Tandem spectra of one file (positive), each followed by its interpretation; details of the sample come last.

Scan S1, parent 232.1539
(232.154,113) C11H22NO4+ (precursor)
(173.081,64) C8H13O4+ (loss of C3H9N)
(85.028,999) C4H5O2+
(60.081,85) C3H10N+
Annotation: CAR 4:0, C11H21NO4, [M+H]+; acylcarnitine by its class-specific fragments. The spectrum gives chain length, not branching or attachment site. Observed at 143 s. CE 50.

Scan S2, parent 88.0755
(88.076,999) C4H10NO+ (precursor)
(71.049,108) C4H7O+ (loss of NH3)
(70.065,295) C4H8N+ (loss of H2O)
(43.018,132) C2H3O+ (loss of C2H7N)
Annotation: Likely formula C4H9NO ([M+H]+, ion C4H10NO+). Observed at 145 s. CE 50.
Ranked candidates for C4H9NO [M+H]+: 3-aminobutan-2-one, CC(=O)C(C)N: 0.23 | 4-iminobutan-2-ol, CC(O)CC=N: 0.03 | not listed: 0.74

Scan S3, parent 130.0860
(130.087,214) C6H12NO2+ (precursor)
(109.104,84)
(84.081,177) C5H10N+ (loss of CH2O2)
(74.096,345) C4H12N+ (loss of C2O2)
(70.065,999) C4H8N+ (loss of C2H4O2)
(57.070,600) C4H9+ (loss of C2H3NO2)
(41.038,85) C3H5+ (loss of C3H7NO2)
Annotation: Likely formula C6H11NO2 ([M+H]+, ion C6H12NO2+). Observed at 131 s. CE 50.
Ranked candidates for C6H11NO2 [M+H]+: O=C(O)CC1CCCN1: 0.05 | Methyl D-prolinate, COC(=O)C1CCCN1: 0.05 | not listed: 0.90

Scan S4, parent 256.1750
(140.057,783)
(89.059,999) C4H9O2+
Annotation: The ion is C10H26NO6+. This ion alone may not settle the call. Observed at 141 s. CE 50.

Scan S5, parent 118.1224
(118.123,999) C6H16NO+ (precursor)
(100.112,325) C6H14N+ (loss of H2O)
(86.035,12)
(74.096,65) C4H12N+ (loss of C2H4O)
(72.081,200) C4H10N+ (loss of C2H6O)
(59.073,15)
(58.065,20)
(45.033,41) C2H5O+ (loss of C4H11N)
(44.049,92) C2H6N+ (loss of C4H10O)
(42.034,16)
Annotation: [M+H]+ of N,N-Diethylethanolamine (C6H15NO); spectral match. CCN(CC)CCO. Belongs to Organic nitrogen compounds > Organonitrogen compounds. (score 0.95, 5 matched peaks). Observed at 158 s. CE 50.

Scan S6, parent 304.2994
(304.300,706) C21H38N+ (precursor)
(212.237,222) C14H30N+ (loss of C7H8)
(91.054,999) C7H7+
(58.065,348) C3H8N+
Annotation: The ion is C21H38N+. Likely class: Benzene and substituted derivatives. Observed at 155 s. CE 50.

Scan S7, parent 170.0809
(170.081,173) C8H12NO3+ (precursor)
(152.071,999) C8H10NO2+ (loss of H2O)
(134.060,659) C8H8NO+ (loss of 2 H2O)
(124.076,70) C7H10NO+ (loss of CH2O2)
Annotation: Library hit: pyridoxine; C8H11NO3; [M+H]+; c1nc(C)c(O)c(CO)c1CO. Isomers are not excluded. Observed at 138 s. CE 50.

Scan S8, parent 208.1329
(208.133,999) C12H18NO2+ (precursor)
(181.209,297)
(131.049,348) C9H7O+ (loss of C3H11NO)
(107.049,758) C7H7O+
(103.054,674) C8H7+
Annotation: The ion is C12H18NO2+. Observed at 148 s. CE 50.

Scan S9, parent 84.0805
(57.009,142)
(42.034,999) C2H4N+ (loss of C3H6)
Annotation: The ion is C5H10N+. Observed at 125 s. CE 50.
Ranked candidates for C5H9N [M+H]+: Pentanenitrile, CCCCC#N: 0.19 | Isovaleronitrile, CC(C)CC#N: 0.09 | not listed: 0.72

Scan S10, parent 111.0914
(111.092,999) C6H11N2+ (precursor)
(103.086,25)
(73.958,26)
(70.065,195) C4H8N+ (loss of C2H3N)
(64.030,24)
(44.906,27)
(42.953,25)
(42.070,27)
Annotation: The ion is C6H11N2+. Observed at 149 s. CE 50.

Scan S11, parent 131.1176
(131.118,999) C6H15N2O+ (precursor)
(88.076,178) C4H10NO+ (loss of C2H5N)
(58.073,133)
Annotation: The ion is C6H15N2O+. Observed at 127 s. CE 50.

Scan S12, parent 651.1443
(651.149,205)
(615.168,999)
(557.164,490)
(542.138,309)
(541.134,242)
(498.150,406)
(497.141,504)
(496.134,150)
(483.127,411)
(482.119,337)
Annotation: Unassigned. Observed at 139 s. CE 50.

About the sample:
MS platform: Thermo Orbitrap Exploris 240
Run type: pooled QC
Sample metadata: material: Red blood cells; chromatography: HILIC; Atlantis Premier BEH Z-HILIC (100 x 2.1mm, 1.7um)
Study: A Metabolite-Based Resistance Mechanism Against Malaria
